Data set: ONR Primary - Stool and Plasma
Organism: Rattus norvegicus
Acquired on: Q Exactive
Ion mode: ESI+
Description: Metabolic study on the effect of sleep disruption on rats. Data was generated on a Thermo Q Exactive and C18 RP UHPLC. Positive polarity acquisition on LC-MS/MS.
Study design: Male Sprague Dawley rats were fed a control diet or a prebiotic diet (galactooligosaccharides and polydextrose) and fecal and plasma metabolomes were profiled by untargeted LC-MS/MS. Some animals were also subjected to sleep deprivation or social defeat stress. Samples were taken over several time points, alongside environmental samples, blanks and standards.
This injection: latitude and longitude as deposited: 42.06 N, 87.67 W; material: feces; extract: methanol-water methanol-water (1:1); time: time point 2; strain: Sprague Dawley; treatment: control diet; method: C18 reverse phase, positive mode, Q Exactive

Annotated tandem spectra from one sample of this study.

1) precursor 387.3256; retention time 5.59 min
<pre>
m/z: 81.0705 | relInt: 48 | assignment: C6H9+
m/z: 83.0860 | relInt: 29 | assignment: C6H11+
m/z: 93.0703 | relInt: 34 | assignment: C7H9+
m/z: 95.0860 | relInt: 76 | assignment: C7H11+
m/z: 107.0856 | relInt: 40 | assignment: C8H11+
m/z: 109.1015 | relInt: 72 | assignment: C8H13+
m/z: 119.0858 | relInt: 34 | assignment: C9H11+
m/z: 121.1016 | relInt: 49 | assignment: C9H13+
m/z: 123.1168 | relInt: 30 | assignment: C9H15+
m/z: 129.0911 | relInt: 58 | assignment: C7H13O2+
m/z: 133.1011 | relInt: 36 | assignment: C10H13+
m/z: 135.1168 | relInt: 59 | assignment: C10H15+
m/z: 145.1016 | relInt: 27 | assignment: C11H13+
m/z: 147.1168 | relInt: 46 | assignment: C11H15+
m/z: 149.1326 | relInt: 50 | assignment: C11H17+
m/z: 159.1168 | relInt: 29 | assignment: C12H15+
m/z: 161.1324 | relInt: 38 | assignment: C12H17+
m/z: 163.1483 | relInt: 39 | assignment: C12H19+
m/z: 173.1329 | relInt: 27 | assignment: C13H17+
m/z: 175.1481 | relInt: 36 | assignment: C13H19+
m/z: 189.1639 | relInt: 39 | assignment: C14H21+
m/z: 201.1635 | relInt: 27 | assignment: C15H21+
m/z: 203.1789 | relInt: 31 | assignment: C15H23+
m/z: 215.1799 | relInt: 43 | assignment: C16H23+
m/z: 229.1941 | relInt: 27
m/z: 351.3044 | relInt: 38
m/z: 369.3134 | relInt: 51
m/z: 387.3271 | relInt: 100 | assignment: C26H43O2+ precursor
</pre>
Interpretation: Level 3: related to the [M+H-H2O]+ ion of 24(S)-hydroxycholesterol, CC(C)C(O)CCC(C)C1CCC2C3CC=C4CC(O)CCC4(C)C3CCC12C, with +O -CH2 (+1.9793 Da). That gives C26H43O2+. The scaffold is a hypothesis.

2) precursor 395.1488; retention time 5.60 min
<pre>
m/z: 107.0494 | relInt: 100 | assignment: C7H7O+
m/z: 108.0528 | relInt: 4
m/z: 141.0549 | relInt: 7 | assignment: C7H9O3+
m/z: 153.0546 | relInt: 47 | assignment: C8H9O3+
m/z: 177.0546 | relInt: 14 | assignment: C10H9O3+
m/z: 183.0650 | relInt: 22 | assignment: C9H11O4+
m/z: 195.0652 | relInt: 87 | assignment: C10H11O4+
m/z: 207.0653 | relInt: 11 | assignment: C11H11O4+
m/z: 247.0972 | relInt: 4 | assignment: C14H15O4+
m/z: 283.0958 | relInt: 7
m/z: 289.1072 | relInt: 33 | assignment: C16H17O5+
m/z: 301.1066 | relInt: 66 | assignment: C17H17O5+ loss of C6H6O
m/z: 302.1106 | relInt: 7
</pre>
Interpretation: Composition C23H23O6+; not identified further. Class: Diarylheptanoids.

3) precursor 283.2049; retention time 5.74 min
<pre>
m/z: 65.0156 | relInt: 4
m/z: 65.0648 | relInt: 5
m/z: 69.0706 | relInt: 8 | assignment: C5H9+
m/z: 81.0706 | relInt: 12 | assignment: C6H9+
m/z: 93.0700 | relInt: 5 | assignment: C7H9+
m/z: 95.0859 | relInt: 6 | assignment: C7H11+
m/z: 107.0858 | relInt: 5 | assignment: C8H11+
m/z: 109.1019 | relInt: 6 | assignment: C8H13+
m/z: 119.0862 | relInt: 5 | assignment: C9H11+
m/z: 126.0641 | relInt: 5
m/z: 131.0851 | relInt: 6 | assignment: C10H11+
m/z: 133.1007 | relInt: 6 | assignment: C10H13+
m/z: 147.1167 | relInt: 6 | assignment: C11H15+
m/z: 149.1335 | relInt: 5 | assignment: C11H17+
m/z: 157.1000 | relInt: 6
m/z: 171.1167 | relInt: 10 | assignment: C13H15+
m/z: 173.1334 | relInt: 7 | assignment: C13H17+
m/z: 183.1167 | relInt: 8 | assignment: C14H15+
m/z: 185.1324 | relInt: 7 | assignment: C14H17+ loss of C6H10O
m/z: 199.1486 | relInt: 7 | assignment: C15H19+ loss of C5H8O
m/z: 200.1522 | relInt: 7
m/z: 209.1329 | relInt: 11 | assignment: C16H17+ loss of C4H10O
m/z: 239.1799 | relInt: 15 | assignment: C18H23+ loss of C2H4O
m/z: 241.1950 | relInt: 9 | assignment: C18H25+ loss of C2H2O
m/z: 265.1949 | relInt: 31 | assignment: C20H25+ loss of H2O
m/z: 283.2055 | relInt: 100 | assignment: C20H27O+ precursor
</pre>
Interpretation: Composition C20H27O+; not identified further.

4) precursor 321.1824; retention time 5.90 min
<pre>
m/z: 57.0281 | relInt: 2
m/z: 81.0707 | relInt: 6 | assignment: C6H9+
m/z: 95.0863 | relInt: 5 | assignment: C7H11+
m/z: 107.0855 | relInt: 3 | assignment: C8H11+
m/z: 119.0853 | relInt: 4 | assignment: C9H11+
m/z: 121.1015 | relInt: 4 | assignment: C9H13+
m/z: 133.9193 | relInt: 3
m/z: 145.1011 | relInt: 4 | assignment: C11H13+
m/z: 299.0605 | relInt: 6
m/z: 321.1819 | relInt: 100 | assignment: C20H26NaO2+ precursor
</pre>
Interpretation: Composition C20H26NaO2+; not identified further. This ion alone may not settle the call.

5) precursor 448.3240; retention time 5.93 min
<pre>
m/z: 75.0269 | relInt: 100 | assignment: C3H7S+
m/z: 92.0534 | relInt: 34 | assignment: C3H10NS+
m/z: 95.0859 | relInt: 5 | assignment: C7H11+
m/z: 107.0861 | relInt: 6 | assignment: C8H11+
m/z: 109.1014 | relInt: 4 | assignment: C8H13+
m/z: 121.1014 | relInt: 5 | assignment: C9H13+
m/z: 133.1015 | relInt: 5 | assignment: C10H13+
m/z: 135.1167 | relInt: 5 | assignment: C10H15+
m/z: 147.1168 | relInt: 6 | assignment: C11H15+
m/z: 149.1328 | relInt: 6 | assignment: C11H17+
m/z: 159.1161 | relInt: 5 | assignment: C12H15+
m/z: 161.1324 | relInt: 6 | assignment: C12H17+
m/z: 174.0946 | relInt: 9 | assignment: C8H16NOS+
m/z: 201.1634 | relInt: 5
m/z: 213.1642 | relInt: 4 | assignment: C16H21+
m/z: 215.1789 | relInt: 12 | assignment: C16H23+
m/z: 229.1954 | relInt: 5
m/z: 321.2576 | relInt: 11 | assignment: C24H33+
m/z: 339.2678 | relInt: 16 | assignment: C24H35O+
m/z: 382.3110 | relInt: 5 | assignment: C26H40NO+ loss of CH6OS
m/z: 430.3137 | relInt: 63 | assignment: C27H44NOS+ loss of H2O
m/z: 431.3155 | relInt: 8
m/z: 448.3250 | relInt: 10 | assignment: C27H46NO2S+ precursor
</pre>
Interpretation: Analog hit: Met-DCA | CSCCC(NC(=O)CCC(C)C1CCC2C3CCC4CC(O)CCC4(C)C3CC(O)C12C)C(=O)O | [M+H-H2O]+ | delta -58.0055 | -C2H2O2. That gives C27H46NO2S+. Treat the relationship as a lead only.

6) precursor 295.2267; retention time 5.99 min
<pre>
m/z: 55.0551 | relInt: 5 | assignment: C4H7+
m/z: 67.0550 | relInt: 15 | assignment: C5H7+
m/z: 69.0706 | relInt: 13 | assignment: C5H9+
m/z: 71.0863 | relInt: 20 | assignment: C5H11+
m/z: 79.0548 | relInt: 10 | assignment: C6H7+
m/z: 81.0705 | relInt: 16 | assignment: C6H9+
m/z: 83.0861 | relInt: 5 | assignment: C6H11+
m/z: 91.0546 | relInt: 5 | assignment: C7H7+
m/z: 93.0704 | relInt: 18 | assignment: C7H9+
m/z: 95.0497 | relInt: 12 | assignment: C6H7O+
m/z: 95.0860 | relInt: 13 | assignment: C7H11+
m/z: 99.0809 | relInt: 18 | assignment: C6H11O+
m/z: 107.0859 | relInt: 10 | assignment: C8H11+
m/z: 109.1016 | relInt: 12 | assignment: C8H13+
m/z: 119.0858 | relInt: 5 | assignment: C9H11+
m/z: 121.1014 | relInt: 10 | assignment: C9H13+
m/z: 133.1008 | relInt: 6 | assignment: C10H13+
m/z: 135.1167 | relInt: 7 | assignment: C10H15+
m/z: 137.0962 | relInt: 11 | assignment: C9H13O+
m/z: 139.1119 | relInt: 6
m/z: 147.1174 | relInt: 5 | assignment: C11H15+
m/z: 151.1117 | relInt: 24 | assignment: C10H15O+
m/z: 161.1330 | relInt: 6 | assignment: C12H17+
m/z: 179.1426 | relInt: 6 | assignment: C12H19O+
m/z: 221.1534 | relInt: 7
m/z: 277.2161 | relInt: 73 | assignment: C18H29O2+ loss of H2O
m/z: 278.2204 | relInt: 6
m/z: 295.2265 | relInt: 100 | assignment: C18H31O3+ precursor
</pre>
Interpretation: C18H30O3, seen as [M+H]+: FA 18:3;O.

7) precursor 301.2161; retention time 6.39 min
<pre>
m/z: 60.0811 | relInt: 5
m/z: 67.0548 | relInt: 6 | assignment: C5H7+
m/z: 95.0859 | relInt: 8 | assignment: C7H11+
m/z: 109.1015 | relInt: 29 | assignment: C8H13+
m/z: 123.1169 | relInt: 21 | assignment: C9H15+
m/z: 131.0853 | relInt: 8 | assignment: C10H11+
m/z: 133.1011 | relInt: 19 | assignment: C10H13+
m/z: 147.1166 | relInt: 11 | assignment: C11H15+
m/z: 159.1173 | relInt: 9 | assignment: C12H15+
m/z: 173.1324 | relInt: 10 | assignment: C13H17+
m/z: 185.1316 | relInt: 7
m/z: 193.1232 | relInt: 10 | assignment: C12H17O2+
m/z: 199.1475 | relInt: 7 | assignment: C15H19+
m/z: 255.2108 | relInt: 13 | assignment: C19H27+ loss of CH2O2
m/z: 301.2153 | relInt: 100 | assignment: C20H29O2+ precursor
</pre>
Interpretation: Composition C20H29O2+; not identified further.

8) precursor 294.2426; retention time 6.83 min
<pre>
m/z: 67.0547 | relInt: 2 | assignment: C5H7+
m/z: 68.0501 | relInt: 2 | assignment: C4H6N+
m/z: 69.0705 | relInt: 4 | assignment: C5H9+
m/z: 81.0703 | relInt: 4 | assignment: C6H9+
m/z: 94.0654 | relInt: 5 | assignment: C6H8N+
m/z: 97.8853 | relInt: 2
m/z: 109.1014 | relInt: 3 | assignment: C8H13+
m/z: 138.1272 | relInt: 4 | assignment: C9H16N+
m/z: 150.1280 | relInt: 10 | assignment: C10H16N+
m/z: 191.1034 | relInt: 2
m/z: 220.1685 | relInt: 4
m/z: 276.2319 | relInt: 23 | assignment: C18H30NO+ loss of H2O
m/z: 294.2424 | relInt: 100 | assignment: C18H32NO2+ precursor
</pre>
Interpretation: Ion C18H32NO2+, likely [M+H]+ of C18H31NO2; structure open.

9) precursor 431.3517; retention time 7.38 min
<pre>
m/z: 81.0705 | relInt: 5 | assignment: C6H9+
m/z: 83.0863 | relInt: 4 | assignment: C6H11+
m/z: 85.0652 | relInt: 5 | assignment: C5H9O+
m/z: 135.0804 | relInt: 100 | assignment: C9H11O+
m/z: 136.0842 | relInt: 6
m/z: 151.0754 | relInt: 16 | assignment: C9H11O2+
m/z: 158.9650 | relInt: 4
m/z: 161.0966 | relInt: 10 | assignment: C11H13O+
m/z: 175.1118 | relInt: 31 | assignment: C12H15O+
m/z: 189.1274 | relInt: 18 | assignment: C13H17O+
m/z: 311.2943 | relInt: 10 | assignment: C20H39O2+
m/z: 413.3429 | relInt: 11 | assignment: C28H45O2+ loss of H2O
</pre>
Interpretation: Composition C28H47O3+; not identified further.

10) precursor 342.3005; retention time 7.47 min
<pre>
m/z: 60.9081 | relInt: 5
m/z: 72.0813 | relInt: 14 | assignment: C4H10N+
m/z: 86.0970 | relInt: 10 | assignment: C5H12N+
m/z: 97.8670 | relInt: 6
m/z: 118.0867 | relInt: 10 | assignment: C5H12NO2+
m/z: 122.1154 | relInt: 8
m/z: 143.9174 | relInt: 7
m/z: 282.2785 | relInt: 100 | assignment: C18H36NO+ loss of C2H4O2
m/z: 283.2828 | relInt: 11
</pre>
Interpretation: Ion C20H40NO3+, likely [M+H]+ of C20H39NO3; structure open.

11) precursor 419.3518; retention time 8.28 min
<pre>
m/z: 137.0597 | relInt: 100 | assignment: C8H9O2+
m/z: 151.0755 | relInt: 12 | assignment: C9H11O2+
m/z: 163.0761 | relInt: 17 | assignment: C10H11O2+
m/z: 177.0908 | relInt: 71 | assignment: C11H13O2+
m/z: 191.1064 | relInt: 43 | assignment: C12H15O2+
m/z: 381.0648 | relInt: 8
m/z: 408.8936 | relInt: 8
</pre>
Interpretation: Composition C27H47O3+; not identified further. Class: Prenol lipids.
